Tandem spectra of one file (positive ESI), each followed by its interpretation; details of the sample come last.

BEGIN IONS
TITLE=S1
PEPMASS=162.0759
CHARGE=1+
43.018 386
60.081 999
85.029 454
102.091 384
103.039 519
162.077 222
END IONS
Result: Composition C6H12NO4+; not identified further. Retention time: 503 s. Collision energy 50.
Possible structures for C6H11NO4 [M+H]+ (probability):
5% 3-aminoadipic acid, NC(CCC(=O)O)CC(=O)O
4% Aminoadipate, NC(CCCC(=O)O)C(=O)O
4% 6-amino-4-hydroxy-6-oxohexanoic acid, NC(=O)CC(O)CCC(=O)O
87% other
Annotated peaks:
m/z 43.018 C2H3O+
m/z 60.081 C3H10N+
m/z 85.029 C4H5O2+
m/z 103.039 C4H7O3+
m/z 162.077 C6H12NO4+ precursor

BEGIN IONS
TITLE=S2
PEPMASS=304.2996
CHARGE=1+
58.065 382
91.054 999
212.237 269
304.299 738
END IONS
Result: [M]+ of C21H38N: Benzododecinium, CCCCCCCCCCCC[N+](C)(C)Cc1ccccc1, or an isomer much like it. Likely class: Benzene and substituted derivatives. Retention time: 507 s. Collision energy 50.
Possible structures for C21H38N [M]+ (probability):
97% Benzododecinium, CCCCCCCCCCCC[N+](C)(C)Cc1ccccc1
3% other
Annotated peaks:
m/z 58.065 C3H8N+
m/z 91.054 C7H7+
m/z 212.237 C14H30N+
m/z 304.299 C21H38N+ precursor

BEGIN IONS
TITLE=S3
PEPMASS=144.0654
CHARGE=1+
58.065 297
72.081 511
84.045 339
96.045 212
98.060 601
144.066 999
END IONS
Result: Composition C6H10NO3+; not identified further. Retention time: 503 s. Collision energy 50.
Annotated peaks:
m/z 58.065 C3H8N+
m/z 72.081 C4H10N+
m/z 84.045 C4H6NO+
m/z 96.045 C5H6NO+
m/z 98.060 C5H8NO+
m/z 144.066 C6H10NO3+ precursor

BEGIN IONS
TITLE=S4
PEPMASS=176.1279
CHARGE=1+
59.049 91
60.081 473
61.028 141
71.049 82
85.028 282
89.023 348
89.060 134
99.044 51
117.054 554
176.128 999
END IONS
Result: Composition C8H18NO3+; not identified further. Retention time: 504 s. Collision energy 50.
Annotated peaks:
m/z 59.049 C3H7O+
m/z 60.081 C3H10N+
m/z 61.028 C2H5O2+
m/z 71.049 C4H7O+
m/z 85.028 C4H5O2+
m/z 89.023 C3H5O3+
m/z 89.060 C4H9O2+
m/z 99.044 C5H7O2+
m/z 117.054 C5H9O3+
m/z 176.128 C8H18NO3+ precursor

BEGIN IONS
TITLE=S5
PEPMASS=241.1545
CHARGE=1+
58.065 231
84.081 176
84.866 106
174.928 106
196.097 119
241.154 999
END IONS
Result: Composition C12H21N2O3+; not identified further. Retention time: 503 s. Collision energy 50.
Annotated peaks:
m/z 58.065 C3H8N+
m/z 84.081 C5H10N+
m/z 196.097 C10H14NO3+
m/z 241.154 C12H21N2O3+ precursor

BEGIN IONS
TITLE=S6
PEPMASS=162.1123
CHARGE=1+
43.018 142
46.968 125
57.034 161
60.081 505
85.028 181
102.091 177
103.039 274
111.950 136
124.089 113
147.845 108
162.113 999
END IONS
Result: Composition C7H16NO3+; not identified further. Likely class: Organonitrogen compounds. Retention time: 507 s. Collision energy 50.
Annotated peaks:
m/z 43.018 C2H3O+
m/z 57.034 C3H5O+
m/z 60.081 C3H10N+
m/z 85.028 C4H5O2+
m/z 102.091 C5H12NO+
m/z 103.039 C4H7O3+
m/z 162.113 C7H16NO3+ precursor

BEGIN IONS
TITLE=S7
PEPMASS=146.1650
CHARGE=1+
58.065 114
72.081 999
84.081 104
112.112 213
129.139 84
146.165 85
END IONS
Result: Level 2: spermidine | C7H19N3 | [M+H]+ | NCCCCNCCCN. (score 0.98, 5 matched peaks). Retention time: 509 s. Collision energy 50.
Annotated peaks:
m/z 58.065 C3H8N+
m/z 72.081 C4H10N+
m/z 129.139 C7H17N2+
m/z 146.165 C7H20N3+ precursor

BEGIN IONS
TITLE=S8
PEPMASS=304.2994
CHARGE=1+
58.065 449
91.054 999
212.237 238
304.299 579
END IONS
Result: Composition C21H38N+; not identified further. Likely class: Benzene and substituted derivatives. Retention time: 511 s. Collision energy 50.
Annotated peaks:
m/z 58.065 C3H8N+
m/z 91.054 C7H7+
m/z 212.237 C14H30N+
m/z 304.299 C21H38N+ precursor

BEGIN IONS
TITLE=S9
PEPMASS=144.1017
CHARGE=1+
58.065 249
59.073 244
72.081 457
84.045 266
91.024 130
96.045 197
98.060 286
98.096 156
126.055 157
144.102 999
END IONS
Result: Composition C7H14NO2+; not identified further. Retention time: 505 s. Collision energy 50.
Possible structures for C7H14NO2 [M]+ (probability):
14% trimethyl-(2-oxooxolan-3-yl)azanium, C[N+](C)(C)C1CCOC1=O
4% trimethyl(prop-2-enoyloxymethyl)azanium, C=CC(=O)OC[N+](C)(C)C
4% (2-ethenoxy-2-oxoethyl)-trimethylazanium, C=COC(=O)C[N+](C)(C)C
78% other
Annotated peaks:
m/z 58.065 C3H8N+
m/z 72.081 C4H10N+
m/z 84.045 C4H6NO+
m/z 96.045 C5H6NO+
m/z 98.060 C5H8NO+
m/z 98.096 C6H12N+
m/z 144.102 C7H14NO2+ precursor

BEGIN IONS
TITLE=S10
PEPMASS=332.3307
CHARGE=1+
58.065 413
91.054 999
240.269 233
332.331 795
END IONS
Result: [M]+ of C23H42N: Benzyl-dimethyl-tetradecylammonium, CCCCCCCCCCCCCC[N+](C)(C)Cc1ccccc1, or an isomer much like it. Likely class: Benzene and substituted derivatives. Retention time: 506 s. Collision energy 50.
Possible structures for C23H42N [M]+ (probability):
97% Benzyl-dimethyl-tetradecylammonium, CCCCCCCCCCCCCC[N+](C)(C)Cc1ccccc1
3% other
Annotated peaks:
m/z 58.065 C3H8N+
m/z 91.054 C7H7+
m/z 240.269 C16H34N+
m/z 332.331 C23H42N+ precursor

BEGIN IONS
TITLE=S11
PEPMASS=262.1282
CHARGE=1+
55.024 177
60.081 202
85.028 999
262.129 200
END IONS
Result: Composition C11H20NO6+; not identified further. Retention time: 503 s. Collision energy 50.
Annotated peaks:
m/z 60.081 C3H10N+
m/z 85.028 C4H5O2+
m/z 262.129 C11H20NO6+ precursor

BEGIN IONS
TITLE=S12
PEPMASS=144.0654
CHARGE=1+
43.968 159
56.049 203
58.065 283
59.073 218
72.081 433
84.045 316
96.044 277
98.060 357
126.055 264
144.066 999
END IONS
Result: Composition C6H10NO3+; not identified further. Retention time: 513 s. Collision energy 50.
Annotated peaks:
m/z 56.049 C3H6N+
m/z 58.065 C3H8N+
m/z 72.081 C4H10N+
m/z 84.045 C4H6NO+
m/z 96.044 C5H6NO+
m/z 98.060 C5H8NO+
m/z 126.055 C6H8NO2+
m/z 144.066 C6H10NO3+ precursor

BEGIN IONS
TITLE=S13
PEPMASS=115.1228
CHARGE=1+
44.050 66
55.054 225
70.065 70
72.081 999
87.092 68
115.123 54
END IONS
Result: Ion C6H15N2+, likely [M+H]+ of C6H14N2; structure open. Retention time: 507 s. Collision energy 50.
Possible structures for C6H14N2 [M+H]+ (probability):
5% 2,4,5-trimethylimidazolidine, CC1NC(C)C(C)N1
4% 2-methyl-1,3-diazepane, CC1NCCCCN1
4% N'-ethenylbutane-1,4-diamine, C=CNCCCCN
3% 2-(aziridin-1-yl)-2-methylpropan-1-amine, CC(C)(CN)N1CC1
84% other
Annotated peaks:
m/z 44.050 C2H6N+
m/z 55.054 C4H7+
m/z 70.065 C4H8N+
m/z 72.081 C4H10N+
m/z 87.092 C4H11N2+
m/z 115.123 C6H15N2+ precursor

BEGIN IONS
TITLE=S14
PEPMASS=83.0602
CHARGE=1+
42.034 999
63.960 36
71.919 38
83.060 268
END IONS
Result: Composition C4H7N2+; not identified further. Retention time: 506 s. Collision energy 50.
Annotated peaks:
m/z 42.034 C2H4N+
m/z 83.060 C4H7N2+ precursor

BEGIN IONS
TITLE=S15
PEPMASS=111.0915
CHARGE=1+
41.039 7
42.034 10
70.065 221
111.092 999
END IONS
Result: Composition C6H11N2+; not identified further. Retention time: 506 s. Collision energy 50.
Annotated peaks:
m/z 42.034 C2H4N+
m/z 70.065 C4H8N+
m/z 111.092 C6H11N2+ precursor

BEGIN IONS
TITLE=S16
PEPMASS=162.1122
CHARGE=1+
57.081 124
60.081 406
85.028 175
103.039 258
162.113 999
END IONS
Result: Composition C7H16NO3+; not identified further. Retention time: 502 s. Collision energy 50.
Annotated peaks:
m/z 60.081 C3H10N+
m/z 85.028 C4H5O2+
m/z 103.039 C4H7O3+
m/z 162.113 C7H16NO3+ precursor

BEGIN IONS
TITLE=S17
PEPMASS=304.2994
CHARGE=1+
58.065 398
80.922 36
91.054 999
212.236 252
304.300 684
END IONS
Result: [M]+ of C21H38N: Benzododecinium, CCCCCCCCCCCC[N+](C)(C)Cc1ccccc1, or an isomer much like it. Likely class: Benzene and substituted derivatives. Retention time: 502 s. Collision energy 50.
Possible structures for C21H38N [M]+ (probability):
97% Benzododecinium, CCCCCCCCCCCC[N+](C)(C)Cc1ccccc1
3% other
Annotated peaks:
m/z 58.065 C3H8N+
m/z 91.054 C7H7+
m/z 212.236 C14H30N+
m/z 304.300 C21H38N+ precursor

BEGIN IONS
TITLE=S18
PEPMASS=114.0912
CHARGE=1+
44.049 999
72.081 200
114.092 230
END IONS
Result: Composition C6H12NO+; not identified further. Retention time: 503 s. Collision energy 50.
Annotated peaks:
m/z 44.049 C2H6N+
m/z 72.081 C4H10N+
m/z 114.092 C6H12NO+ precursor

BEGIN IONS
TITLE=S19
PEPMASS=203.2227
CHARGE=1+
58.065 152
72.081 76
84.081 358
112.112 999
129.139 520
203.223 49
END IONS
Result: [M+H]+, C10H26N4, NCCCNCCCCNCCCN, Spermine [level 2]. Class: Organic nitrogen compounds > Organonitrogen compounds. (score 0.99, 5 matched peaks). Retention time: 508 s. Collision energy 50.
Annotated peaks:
m/z 58.065 C3H8N+
m/z 72.081 C4H10N+
m/z 84.081 C5H10N+
m/z 129.139 C7H17N2+
m/z 203.223 C10H27N4+ precursor

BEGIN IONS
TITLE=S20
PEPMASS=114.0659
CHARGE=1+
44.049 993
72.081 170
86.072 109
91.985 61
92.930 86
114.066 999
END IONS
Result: Ion C4H8N3O+, likely [M+H]+ of C4H7N3O; structure open. Retention time: 513 s. Collision energy 50.
Possible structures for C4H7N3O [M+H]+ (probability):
34% Creatinine, CN1CC(=O)NC1=N
66% other
Annotated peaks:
m/z 44.049 C2H6N+
m/z 86.072 C3H8N3+
m/z 114.066 C4H8N3O+ precursor

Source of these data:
Source: Homo sapiens (uninfected)
MS platform: Thermo Orbitrap Exploris 240
Dose: 41 µM
Time: 12 h
Health: uninfected
Material: red blood cells
Sample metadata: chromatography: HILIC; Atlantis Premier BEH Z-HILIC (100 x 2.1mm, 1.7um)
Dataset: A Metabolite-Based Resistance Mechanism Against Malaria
